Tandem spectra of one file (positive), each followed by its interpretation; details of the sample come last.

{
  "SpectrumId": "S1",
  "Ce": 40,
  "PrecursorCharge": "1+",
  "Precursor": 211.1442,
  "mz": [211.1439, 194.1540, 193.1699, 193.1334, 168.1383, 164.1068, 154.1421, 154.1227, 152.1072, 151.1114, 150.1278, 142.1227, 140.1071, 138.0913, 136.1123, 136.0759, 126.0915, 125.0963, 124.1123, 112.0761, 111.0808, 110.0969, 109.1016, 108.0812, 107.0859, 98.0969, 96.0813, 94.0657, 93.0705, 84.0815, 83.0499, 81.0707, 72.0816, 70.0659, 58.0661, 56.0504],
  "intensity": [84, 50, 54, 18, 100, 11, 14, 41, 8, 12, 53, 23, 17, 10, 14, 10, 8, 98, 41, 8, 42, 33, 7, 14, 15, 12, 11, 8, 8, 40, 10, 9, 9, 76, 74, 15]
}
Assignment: Ion formula C11H19N2O2+; adduct and structure open. (p = 0.92). tR 1025 s.
Peak assignments: 211.1439 precursor | 168.1383 C10H18NO+ loss of HNCO | 154.1227 C9H16NO+ loss of C2H3NO | 152.1072 C9H14NO+ loss of C2H5NO | 150.1278 C10H16N+ loss of CH3NO2 | 142.1227 C8H16NO+ loss of C3H3NO | 140.1071 C8H14NO+ loss of C3H5NO | 138.0913 C8H12NO+ loss of C3H7NO | 136.1123 C9H14N+ loss of C2H5NO2 | 136.0759 C8H10NO+ loss of C3H9NO | 126.0915 C7H12NO+ loss of C4H7NO | 125.0963 C8H13O+ loss of C3H6N2O | 124.1123 C8H14N+ loss of C3H5NO2 | 112.0761 C6H10NO+ loss of C5H9NO | 111.0808 C7H11O+ | 110.0969 C7H12N+ | 109.1016 C8H13+ | 108.0812 C7H10N+ | 107.0859 C8H11+ | 98.0969 C6H12N+ | 96.0813 C6H10N+ | 94.0657 C6H8N+ | 93.0705 C7H9+ | 84.0815 C5H10N+ | 83.0499 C5H7O+ | 81.0707 C6H9+ | 72.0816 C4H10N+ | 70.0659 C4H8N+ | 58.0661 C3H8N+ | 56.0504 C3H6N+

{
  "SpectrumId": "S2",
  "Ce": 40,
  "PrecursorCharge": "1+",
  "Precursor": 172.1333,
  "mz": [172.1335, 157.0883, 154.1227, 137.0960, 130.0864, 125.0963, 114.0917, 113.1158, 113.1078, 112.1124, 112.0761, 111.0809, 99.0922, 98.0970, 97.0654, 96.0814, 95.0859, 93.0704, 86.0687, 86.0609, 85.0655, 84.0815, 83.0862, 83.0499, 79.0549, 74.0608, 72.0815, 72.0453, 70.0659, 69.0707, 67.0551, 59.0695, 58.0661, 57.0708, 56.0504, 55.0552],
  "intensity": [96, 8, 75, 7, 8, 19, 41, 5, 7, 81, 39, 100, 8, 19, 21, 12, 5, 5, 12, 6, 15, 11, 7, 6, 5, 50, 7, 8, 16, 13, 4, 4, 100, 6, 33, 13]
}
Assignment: Ion formula C9H18NO2+; adduct and structure open. (p = 0.96). tR 1025 s.
Peak assignments: 172.1335 precursor | 154.1227 C9H16NO+ loss of H2O | 137.0960 C9H13O+ loss of H2O + NH3 | 130.0864 C6H12NO2+ loss of C3H6 | 125.0963 C8H13O+ loss of CH5NO | 114.0917 C6H12NO+ loss of C3H6O | 112.1124 C7H14N+ loss of C2H4O2 | 112.0761 C6H10NO+ loss of C3H8O | 111.0809 C7H11O+ loss of C2H7NO | 98.0970 C6H12N+ loss of C3H6O2 | 97.0654 C6H9O+ loss of C3H9NO | 96.0814 C6H10N+ loss of C3H8O2 | 95.0859 C7H11+ loss of C2H7NO2 | 93.0704 C7H9+ loss of C2H9NO2 | 86.0609 C4H8NO+ loss of C5H10O | 85.0655 C5H9O+ loss of C4H9NO | 84.0815 C5H10N+ loss of C4H8O2 | 83.0862 C6H11+ loss of C3H7NO2 | 83.0499 C5H7O+ loss of C4H11NO | 79.0549 C6H7+ loss of C3H11NO2 | 74.0608 C3H8NO+ loss of C6H10O | 72.0815 C4H10N+ | 72.0453 C3H6NO+ | 70.0659 C4H8N+ | 69.0707 C5H9+ | 67.0551 C5H7+ | 58.0661 C3H8N+ | 57.0708 C4H9+ | 56.0504 C3H6N+ | 55.0552 C4H7+

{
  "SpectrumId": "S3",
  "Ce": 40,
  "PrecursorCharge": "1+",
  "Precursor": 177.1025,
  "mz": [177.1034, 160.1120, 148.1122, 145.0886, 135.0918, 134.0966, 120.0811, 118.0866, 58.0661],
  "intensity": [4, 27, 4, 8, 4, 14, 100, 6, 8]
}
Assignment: Ion formula C10H13N2O+; adduct and structure open. (p = 0.95). tR 1025 s.
Peak assignments: 177.1034 precursor | 58.0661 C3H8N+

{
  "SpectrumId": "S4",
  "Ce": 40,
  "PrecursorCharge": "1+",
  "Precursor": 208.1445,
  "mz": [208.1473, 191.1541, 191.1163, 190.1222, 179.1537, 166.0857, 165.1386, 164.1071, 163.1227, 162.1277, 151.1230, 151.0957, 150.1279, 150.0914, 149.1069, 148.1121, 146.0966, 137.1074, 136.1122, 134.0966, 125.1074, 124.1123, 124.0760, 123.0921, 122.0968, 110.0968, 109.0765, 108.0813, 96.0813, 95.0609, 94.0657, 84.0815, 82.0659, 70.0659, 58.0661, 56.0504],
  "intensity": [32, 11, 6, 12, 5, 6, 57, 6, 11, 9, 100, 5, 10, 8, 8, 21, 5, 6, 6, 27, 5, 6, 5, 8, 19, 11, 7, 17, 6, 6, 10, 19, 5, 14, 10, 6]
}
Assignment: Ion formula C11H18N3O+; adduct and structure open. Another ion of the same compound would help confirm this. (p = 0.91). tR 1026 s.
Peak assignments: 208.1473 precursor | 165.1386 C10H17N2+ loss of HNCO | 164.1071 C10H14NO+ loss of CH4N2 | 151.1230 C9H15N2+ loss of C2H3NO | 150.1279 C10H16N+ loss of CH2N2O | 150.0914 C9H12NO+ loss of C2H6N2 | 148.1121 C10H14N+ loss of CH4N2O | 146.0966 C10H12N+ loss of CH6N2O | 137.1074 C8H13N2+ loss of C3H5NO | 136.1122 C9H14N+ loss of C2H4N2O | 125.1074 C7H13N2+ loss of C4H5NO | 124.1123 C8H14N+ loss of C3H4N2O | 124.0760 C7H10NO+ loss of C4H8N2 | 123.0921 C7H11N2+ loss of C4H7NO | 110.0968 C7H12N+ loss of C4H6N2O | 109.0765 C6H9N2+ loss of C5H9NO | 108.0813 C7H10N+ | 96.0813 C6H10N+ | 95.0609 C5H7N2+ | 94.0657 C6H8N+ | 84.0815 C5H10N+ | 82.0659 C5H8N+ | 70.0659 C4H8N+ | 58.0661 C3H8N+ | 56.0504 C3H6N+

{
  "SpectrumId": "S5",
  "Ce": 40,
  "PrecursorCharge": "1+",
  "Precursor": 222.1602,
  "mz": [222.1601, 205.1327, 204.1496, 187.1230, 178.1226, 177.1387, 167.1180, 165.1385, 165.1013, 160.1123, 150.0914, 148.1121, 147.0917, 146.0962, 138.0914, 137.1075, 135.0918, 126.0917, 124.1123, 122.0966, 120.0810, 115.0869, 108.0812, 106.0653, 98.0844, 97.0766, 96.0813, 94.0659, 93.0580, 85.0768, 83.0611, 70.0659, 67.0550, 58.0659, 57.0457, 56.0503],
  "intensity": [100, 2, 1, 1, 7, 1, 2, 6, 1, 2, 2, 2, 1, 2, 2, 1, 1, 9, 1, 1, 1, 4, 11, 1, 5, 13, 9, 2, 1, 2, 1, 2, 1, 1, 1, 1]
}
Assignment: Best ion formula, uncertain: C12H20N3O+. (p = 0.52). tR 1026 s.
Peak assignments: 222.1601 precursor | 187.1230 C12H15N2+ loss of H2O + NH3 | 177.1387 C11H17N2+ loss of CH3NO | 167.1180 C9H15N2O+ loss of C3H5N | 160.1123 C11H14N+ loss of CH6N2O | 150.0914 C9H12NO+ loss of C3H8N2 | 148.1121 C10H14N+ loss of C2H6N2O | 147.0917 C9H11N2+ loss of C3H9NO | 138.0914 C8H12NO+ loss of C4H8N2 | 137.1075 C8H13N2+ loss of C4H7NO | 126.0917 C7H12NO+ loss of C5H8N2 | 124.1123 C8H14N+ loss of C4H6N2O | 115.0869 C5H11N2O+ | 108.0812 C7H10N+ | 106.0653 C7H8N+ | 97.0766 C5H9N2+ | 96.0813 C6H10N+ | 94.0659 C6H8N+ | 85.0768 C4H9N2+ | 83.0611 C4H7N2+ | 70.0659 C4H8N+ | 67.0550 C5H7+ | 58.0659 C3H8N+ | 57.0457 C2H5N2+ | 56.0503 C3H6N+

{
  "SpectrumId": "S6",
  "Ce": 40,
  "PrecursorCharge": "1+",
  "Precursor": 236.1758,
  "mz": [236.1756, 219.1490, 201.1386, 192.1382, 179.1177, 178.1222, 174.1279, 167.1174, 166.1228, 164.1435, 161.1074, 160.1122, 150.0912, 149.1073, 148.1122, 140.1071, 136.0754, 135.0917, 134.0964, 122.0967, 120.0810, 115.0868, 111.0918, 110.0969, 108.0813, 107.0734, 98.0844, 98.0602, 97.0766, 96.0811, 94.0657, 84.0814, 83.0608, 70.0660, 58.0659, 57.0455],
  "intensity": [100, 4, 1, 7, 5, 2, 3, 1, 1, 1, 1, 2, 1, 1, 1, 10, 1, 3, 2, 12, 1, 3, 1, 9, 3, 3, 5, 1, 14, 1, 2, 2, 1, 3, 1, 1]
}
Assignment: Ion formula C13H22N3O+; adduct and structure open. Another ion of the same compound would help confirm this. (p = 0.94). tR 1026 s.
Peak assignments: 236.1756 precursor | 174.1279 C12H16N+ loss of CH6N2O | 166.1228 C10H16NO+ loss of C3H6N2 | 164.1435 C11H18N+ loss of C2H4N2O | 161.1074 C10H13N2+ loss of C3H9NO | 160.1122 C11H14N+ loss of C2H8N2O | 149.1073 C9H13N2+ loss of C4H9NO | 148.1122 C10H14N+ loss of C3H8N2O | 140.1071 C8H14NO+ loss of C5H8N2 | 115.0868 C5H11N2O+ | 111.0918 C6H11N2+ | 110.0969 C7H12N+ | 108.0813 C7H10N+ | 107.0734 C7H9N+• | 98.0602 C5H8NO+ | 97.0766 C5H9N2+ | 96.0811 C6H10N+ | 94.0657 C6H8N+ | 84.0814 C5H10N+ | 83.0608 C4H7N2+ | 70.0660 C4H8N+ | 58.0659 C3H8N+ | 57.0455 C2H5N2+

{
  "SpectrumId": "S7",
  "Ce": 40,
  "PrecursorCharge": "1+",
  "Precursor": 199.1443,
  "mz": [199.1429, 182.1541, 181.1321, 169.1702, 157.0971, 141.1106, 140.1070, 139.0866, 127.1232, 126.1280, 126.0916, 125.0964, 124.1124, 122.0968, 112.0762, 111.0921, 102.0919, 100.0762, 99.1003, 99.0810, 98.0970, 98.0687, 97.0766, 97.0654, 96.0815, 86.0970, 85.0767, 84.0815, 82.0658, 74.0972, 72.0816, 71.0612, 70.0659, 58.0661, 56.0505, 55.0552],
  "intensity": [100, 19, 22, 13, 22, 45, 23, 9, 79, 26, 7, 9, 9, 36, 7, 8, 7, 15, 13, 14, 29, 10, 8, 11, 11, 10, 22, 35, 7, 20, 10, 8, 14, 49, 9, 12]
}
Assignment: Ion formula C10H19N2O2+; adduct and structure open. (p = 0.93). tR 1027 s.
Peak assignments: 199.1429 precursor | 157.0971 C7H13N2O2+ loss of C3H6 | 140.1070 C8H14NO+ loss of C2H5NO | 139.0866 C7H11N2O+ loss of C3H8O | 127.1232 C7H15N2+ loss of C3H4O2 | 126.1280 C8H16N+ loss of C2H3NO2 | 126.0916 C7H12NO+ loss of C3H7NO | 125.0964 C8H13O+ loss of C2H6N2O | 124.1124 C8H14N+ loss of C2H5NO2 | 112.0762 C6H10NO+ loss of C4H9NO | 111.0921 C6H11N2+ loss of C4H8O2 | 102.0919 C5H12NO+ loss of C5H7NO | 100.0762 C5H10NO+ loss of C5H9NO | 99.0810 C6H11O+ | 98.0970 C6H12N+ | 97.0766 C5H9N2+ | 97.0654 C6H9O+ | 96.0815 C6H10N+ | 86.0970 C5H12N+ | 85.0767 C4H9N2+ | 84.0815 C5H10N+ | 82.0658 C5H8N+ | 74.0972 C4H12N+ | 72.0816 C4H10N+ | 71.0612 C3H7N2+ | 70.0659 C4H8N+ | 58.0661 C3H8N+ | 56.0505 C3H6N+ | 55.0552 C4H7+

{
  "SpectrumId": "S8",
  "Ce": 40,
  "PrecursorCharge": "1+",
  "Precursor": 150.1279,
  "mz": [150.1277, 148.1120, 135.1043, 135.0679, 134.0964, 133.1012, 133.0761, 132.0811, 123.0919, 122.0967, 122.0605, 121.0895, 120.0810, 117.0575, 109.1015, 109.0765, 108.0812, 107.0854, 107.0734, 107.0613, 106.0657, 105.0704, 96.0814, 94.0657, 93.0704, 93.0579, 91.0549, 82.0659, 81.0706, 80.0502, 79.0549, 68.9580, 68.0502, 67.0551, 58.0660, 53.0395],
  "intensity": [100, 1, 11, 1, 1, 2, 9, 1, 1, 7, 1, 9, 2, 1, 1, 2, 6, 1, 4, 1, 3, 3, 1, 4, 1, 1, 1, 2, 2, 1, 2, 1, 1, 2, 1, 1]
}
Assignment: Ion formula C10H16N+; adduct and structure open. (p = 1.00). tR 1027 s.
Peak assignments: 150.1277 precursor | 133.1012 C10H13+ loss of NH3 | 121.0895 C8H11N+• | 109.1015 C8H13+ loss of C2H3N | 108.0812 C7H10N+ loss of C3H6 | 107.0854 C8H11+ loss of C2H5N | 107.0734 C7H9N+• | 106.0657 C7H8N+ loss of C3H8 | 105.0704 C8H9+ loss of C2H7N | 96.0814 C6H10N+ loss of C4H6 | 94.0657 C6H8N+ loss of C4H8 | 93.0704 C7H9+ loss of C3H7N | 91.0549 C7H7+ loss of C3H9N | 82.0659 C5H8N+ loss of C5H8 | 81.0706 C6H9+ loss of C4H7N | 80.0502 C5H6N+ loss of C5H10 | 79.0549 C6H7+ loss of C4H9N | 68.0502 C4H6N+ loss of C6H10 | 67.0551 C5H7+ loss of C5H9N | 58.0660 C3H8N+ loss of C7H8 | 53.0395 C4H5+ loss of C6H11N

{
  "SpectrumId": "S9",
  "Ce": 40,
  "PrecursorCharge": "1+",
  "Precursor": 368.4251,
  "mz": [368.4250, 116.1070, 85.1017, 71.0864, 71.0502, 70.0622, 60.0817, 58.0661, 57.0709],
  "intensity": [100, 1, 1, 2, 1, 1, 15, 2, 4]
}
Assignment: Ion formula C25H54N+; adduct and structure open. Class: Organonitrogen compounds. (p = 0.99). tR 1027 s.
Peak assignments: 368.4250 precursor | 85.1017 C6H13+ | 71.0864 C5H11+ | 60.0817 C3H10N+ | 58.0661 C3H8N+ | 57.0709 C4H9+

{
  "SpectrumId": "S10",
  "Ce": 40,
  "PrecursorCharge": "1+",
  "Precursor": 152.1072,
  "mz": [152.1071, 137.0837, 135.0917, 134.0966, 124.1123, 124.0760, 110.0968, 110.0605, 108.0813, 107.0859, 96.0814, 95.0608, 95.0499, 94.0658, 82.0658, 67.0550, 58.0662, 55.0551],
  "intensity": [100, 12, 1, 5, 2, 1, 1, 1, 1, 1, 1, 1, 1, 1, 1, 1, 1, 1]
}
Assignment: Ion formula C9H14NO+; adduct and structure open. (p = 1.00). tR 1028 s.
Peak assignments: 152.1071 precursor | 137.0837 C8H11NO+• | 124.1123 C8H14N+ loss of CO | 124.0760 C7H10NO+ loss of C2H4 | 110.0968 C7H12N+ loss of C2H2O | 110.0605 C6H8NO+ loss of C3H6 | 108.0813 C7H10N+ loss of C2H4O | 107.0859 C8H11+ loss of CH3NO | 96.0814 C6H10N+ loss of C3H4O | 95.0499 C6H7O+ loss of C3H7N | 94.0658 C6H8N+ loss of C3H6O | 82.0658 C5H8N+ loss of C4H6O | 67.0550 C5H7+ loss of C4H7NO | 58.0662 C3H8N+ loss of C6H6O | 55.0551 C4H7+ loss of C5H7NO

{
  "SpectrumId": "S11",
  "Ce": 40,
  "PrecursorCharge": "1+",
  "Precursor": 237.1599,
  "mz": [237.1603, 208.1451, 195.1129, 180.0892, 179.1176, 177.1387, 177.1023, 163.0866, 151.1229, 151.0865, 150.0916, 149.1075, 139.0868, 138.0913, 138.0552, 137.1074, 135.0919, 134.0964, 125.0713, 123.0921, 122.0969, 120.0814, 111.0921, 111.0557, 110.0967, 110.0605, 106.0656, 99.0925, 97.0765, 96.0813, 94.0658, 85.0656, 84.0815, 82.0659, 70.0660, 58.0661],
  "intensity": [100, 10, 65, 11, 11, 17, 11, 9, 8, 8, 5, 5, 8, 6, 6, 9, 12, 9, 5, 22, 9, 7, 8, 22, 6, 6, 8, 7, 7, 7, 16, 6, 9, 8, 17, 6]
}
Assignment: Ion formula C13H21N2O2+; adduct and structure open. Another ion of the same compound would help confirm this. (p = 0.96). tR 1028 s.
Peak assignments: 237.1603 precursor | 195.1129 C10H15N2O2+ loss of C3H6 | 177.1387 C11H17N2+ loss of C2H4O2 | 177.1023 C10H13N2O+ loss of C3H8O | 163.0866 C9H11N2O+ loss of C4H10O | 151.1229 C9H15N2+ loss of C4H6O2 | 151.0865 C8H11N2O+ loss of C5H10O | 150.0916 C9H12NO+ loss of C4H9NO | 149.1075 C9H13N2+ loss of C4H8O2 | 139.0868 C7H11N2O+ loss of C6H10O | 138.0913 C8H12NO+ loss of C5H9NO | 138.0552 C7H8NO2+ loss of C6H13N | 137.1074 C8H13N2+ | 125.0713 C6H9N2O+ | 123.0921 C7H11N2+ | 111.0921 C6H11N2+ | 111.0557 C5H7N2O+ | 110.0967 C7H12N+ | 110.0605 C6H8NO+ | 106.0656 C7H8N+ | 99.0925 C5H11N2+ | 97.0765 C5H9N2+ | 96.0813 C6H10N+ | 94.0658 C6H8N+ | 85.0656 C5H9O+ | 84.0815 C5H10N+ | 82.0659 C5H8N+ | 70.0660 C4H8N+ | 58.0661 C3H8N+

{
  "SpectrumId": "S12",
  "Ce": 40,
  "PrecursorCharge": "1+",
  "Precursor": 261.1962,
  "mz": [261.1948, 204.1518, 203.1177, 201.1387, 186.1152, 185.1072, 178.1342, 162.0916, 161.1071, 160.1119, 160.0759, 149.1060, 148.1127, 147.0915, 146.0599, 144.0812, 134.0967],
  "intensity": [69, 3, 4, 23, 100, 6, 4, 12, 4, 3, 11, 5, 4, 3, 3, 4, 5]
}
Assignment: No confident match or formula. tR 1029 s.

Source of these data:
Sample origin: Mus musculus
Mass spectrometer: Thermo Q Exactive Plus Orbitrap
Run details: method: positive ion mode, reversed phase C18; genotype: Fgf21 floxed control (wild type); time: 8 weeks post-surgery; material: heart; treatment: transverse aortic constriction; surgery: TAC
Study: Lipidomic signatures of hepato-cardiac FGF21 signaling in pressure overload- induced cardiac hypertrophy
